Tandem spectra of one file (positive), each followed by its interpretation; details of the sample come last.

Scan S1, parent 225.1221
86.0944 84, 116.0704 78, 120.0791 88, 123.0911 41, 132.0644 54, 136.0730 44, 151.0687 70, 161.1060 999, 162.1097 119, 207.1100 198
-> Ion C11H17N2O3+, likely [M+H]+ of C11H16N2O3; structure open. Confidence 0.95. Observed at 52 s.
Annotated peaks: 86.0944 = C5H12N+; 116.0704 = C5H10NO2+; 120.0791 = C8H10N+; 123.0911 = C7H11N2+; 132.0644 = C5H10NO3+ loss of C6H7N; 136.0730 = C8H10NO+ loss of C3H7NO2; 161.1060 = C10H13N2+ loss of CH2O2 + H2O; 207.1100 = C11H15N2O2+ loss of H2O

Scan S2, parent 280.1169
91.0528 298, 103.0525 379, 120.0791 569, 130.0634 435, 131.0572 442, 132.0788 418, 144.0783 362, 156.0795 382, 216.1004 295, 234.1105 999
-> Ion C14H18NO5+, likely [M+H]+ of C14H17NO5; structure open. Confidence 0.81. Observed at 31 s.
Annotated peaks: 91.0528 = C7H7+; 103.0525 = C8H7+; 120.0791 = C8H10N+; 130.0634 = C9H8N+; 132.0788 = C9H10N+; 144.0783 = C10H10N+; 156.0795 = C11H10N+; 216.1004 = C13H14NO2+ loss of CH2O2 + H2O; 234.1105 = C13H16NO3+ loss of CH2O2

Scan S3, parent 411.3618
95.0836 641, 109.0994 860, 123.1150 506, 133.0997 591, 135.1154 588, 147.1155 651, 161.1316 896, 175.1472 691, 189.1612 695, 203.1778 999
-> Ion C29H47O+, likely [M+H]+ of C29H46O; structure open. Confidence 0.83. Observed at 482 s.
Possible structures for C29H46O [M+H]+ (probability): 29% CC1(C)CCC2CCC3(C)C(=CCC4C5(C)CCC(=O)C(C)(C)C5CCC43C)C2C1; 3% CC1CCC2(C)CCC3(C)C(=CCC4C5(C)CCC(=O)C(C)C5CCC43C)C2C1C; 68% other
Annotated peaks: 95.0836 = C7H11+; 109.0994 = C8H13+; 123.1150 = C9H15+; 133.0997 = C10H13+; 135.1154 = C10H15+; 147.1155 = C11H15+; 161.1316 = C12H17+; 175.1472 = C13H19+; 189.1612 = C14H21+; 203.1778 = C15H23+

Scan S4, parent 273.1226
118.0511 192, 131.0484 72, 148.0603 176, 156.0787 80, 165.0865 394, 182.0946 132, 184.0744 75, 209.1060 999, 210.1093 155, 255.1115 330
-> Ion C15H17N2O3+, likely [M+H]+ of C15H16N2O3; structure open. Confidence 0.95. Observed at 154 s.
Annotated peaks: 131.0484 = C9H7O+; 156.0787 = C11H10N+; 182.0946 = C13H12N+ loss of C2H5NO3; 184.0744 = C12H10NO+ loss of C3H7NO2; 209.1060 = C14H13N2+ loss of CH2O2 + H2O; 255.1115 = C15H15N2O2+ loss of H2O

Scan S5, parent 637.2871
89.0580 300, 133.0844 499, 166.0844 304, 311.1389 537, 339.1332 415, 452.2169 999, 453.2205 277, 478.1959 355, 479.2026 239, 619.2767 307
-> Ion C33H41N4O9+, likely [M+H]+ of C33H40N4O9; structure open. Confidence 0.91. Observed at 207 s.
Possible structures for C33H40N4O9 [M+H]+ (probability): 6% CC1=C(CCC(=O)O)C(=Cc2[nH]c(CC3NC(=O)C(C(O)CO)=C3C)c(C)c2CCC(=O)O)N=C1C=C1NC(=O)C(C)=C1CCO (in silico); 4% Cc1c(C=O)[nH]c(Cc2[nH]c3c(c2C)C(=O)C(C(=O)O)C3c2[nH]c(CC3NC(=O)C(CO)C3C)c(C)c2CCC(=O)O)c1CCO (in silico); 90% other
Annotated peaks: 166.0844 = C9H12NO2+; 619.2767 = C33H39N4O8+ loss of H2O

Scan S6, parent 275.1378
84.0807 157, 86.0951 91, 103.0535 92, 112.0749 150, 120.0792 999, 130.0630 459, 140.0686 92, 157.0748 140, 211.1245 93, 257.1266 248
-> Best ion formula, uncertain: C15H19N2O3+. Class: Carboxylic acids and derivatives. Confidence 0.56. Observed at 159 s.
Annotated peaks: 84.0807 = C5H10N+; 86.0951 = C5H12N+; 103.0535 = C8H7+; 112.0749 = C6H10NO+; 120.0792 = C8H10N+; 130.0630 = C9H8N+; 140.0686 = C7H10NO2+; 157.0748 = C10H9N2+; 257.1266 = C15H17N2O2+ loss of H2O

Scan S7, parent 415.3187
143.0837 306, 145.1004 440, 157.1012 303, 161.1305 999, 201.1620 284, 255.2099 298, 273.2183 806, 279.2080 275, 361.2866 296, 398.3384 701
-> Ion formula C27H43O3+; adduct and structure open. Confidence 0.93. Observed at 300 s.
Possible structures for C27H42O3 [M+H]+ (probability): 7% CC1COC23OC4CC5C6CCC7CC(O)CCC7(C)C6CCC5(C)C4C2(C)C3C1; 5% C=C1CCC2(OC1)OC1CC3C4CCC5CC(O)CCC5(C)C4CCC3(C)C1C2C; 3% C=C1C(=CC=C2CCCC3(C)C2CCC3C(C)CC=CC(C)(C)O)CC(O)CC1O; 85% other
Annotated peaks: 143.0837 = C11H11+; 145.1004 = C11H13+; 157.1012 = C12H13+; 161.1305 = C12H17+; 201.1620 = C15H21+; 255.2099 = C19H27+; 273.2183 = C19H29O+; 361.2866 = C27H37+ loss of 3 H2O

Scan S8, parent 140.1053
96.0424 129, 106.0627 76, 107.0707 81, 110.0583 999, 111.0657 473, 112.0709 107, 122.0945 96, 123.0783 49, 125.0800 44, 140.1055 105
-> Ion C8H14NO+, likely [M+H]+ of C8H13NO; structure open. Confidence 0.99. Observed at 187 s.
Annotated peaks: 96.0424 = C5H6NO+ loss of C3H8; 106.0627 = C7H8N+ loss of CH6O; 110.0583 = C6H8NO+ loss of C2H6; 122.0945 = C8H12N+ loss of H2O; 123.0783 = C8H11O+ loss of NH3; 140.1055 = C8H14NO+ (precursor)

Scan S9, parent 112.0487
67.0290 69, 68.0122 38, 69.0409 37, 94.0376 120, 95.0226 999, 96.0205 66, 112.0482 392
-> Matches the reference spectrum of Cytosine. Formula C4H5N3O, ion [M+H]+, structure Nc1ccnc(=O)[nH]1. Observed at 21 s.
Annotated peaks: 67.0290 = C3H3N2+ loss of CH3NO; 68.0122 = C3H2NO+ loss of CH4N2; 94.0376 = C4H4N3+ loss of H2O; 95.0226 = C4H3N2O+ loss of NH3; 112.0482 = C4H6N3O+ (precursor)

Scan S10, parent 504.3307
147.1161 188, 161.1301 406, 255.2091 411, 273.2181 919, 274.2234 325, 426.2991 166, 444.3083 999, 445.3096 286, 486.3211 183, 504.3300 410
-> Ion C29H46NO6+, likely [M+H]+ of C29H45NO6; structure open. Confidence 0.94. Observed at 288 s.
Possible structures for C29H45NO6 [M+H]+ (probability): 11% CC(=O)OC1CC(C(=O)O)CNC12OC1CC3C4CCC5CC(O)CCC5(C)C4CCC3(C)C1C2C (in silico); 89% other
Annotated peaks: 147.1161 = C11H15+; 161.1301 = C12H17+; 255.2091 = C19H27+; 273.2181 = C19H29O+; 426.2991 = C27H40NO3+ loss of C2H6O3; 444.3083 = C27H42NO4+ loss of C2H4O2; 486.3211 = C29H44NO5+ loss of H2O; 504.3300 = C29H46NO6+ (precursor)

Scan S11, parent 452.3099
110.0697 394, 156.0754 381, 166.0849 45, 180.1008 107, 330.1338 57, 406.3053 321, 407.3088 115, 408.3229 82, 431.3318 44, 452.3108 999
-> Ion C24H42N3O5+, likely [M+H]+ of C24H41N3O5; structure open. Confidence 0.90. Observed at 262 s.
Possible structures for C24H41N3O5 [M+H]+ (probability): 12% O=C(O)CCCCCCCCCCCCCCCCC(=O)NC(Cc1cnc[nH]1)C(=O)O (in silico); 4% O=C(CCCCCCCC1OC1CCCCCCCCO)NC(Cc1cnc[nH]1)C(=O)O (in silico); 84% other
Annotated peaks: 110.0697 = C5H8N3+; 156.0754 = C6H10N3O2+; 166.0849 = C9H12NO2+; 180.1008 = C10H14NO2+; 406.3053 = C23H40N3O3+ loss of CH2O2; 452.3108 = C24H42N3O5+ (precursor)

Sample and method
Species: Homo sapiens
Acquired on: maXis
Preparation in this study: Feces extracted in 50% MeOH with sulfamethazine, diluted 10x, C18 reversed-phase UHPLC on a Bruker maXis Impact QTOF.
Sample: treatment: no buffer; clinical group: HIV infection with opioid and methamphetamine addiction; extract: 50% methanol; material: feces; method: C18 RP-UHPLC, Bruker maXis Impact
Project: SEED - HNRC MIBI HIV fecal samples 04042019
Tags: CMI, SEED, HIV, fecal, Human
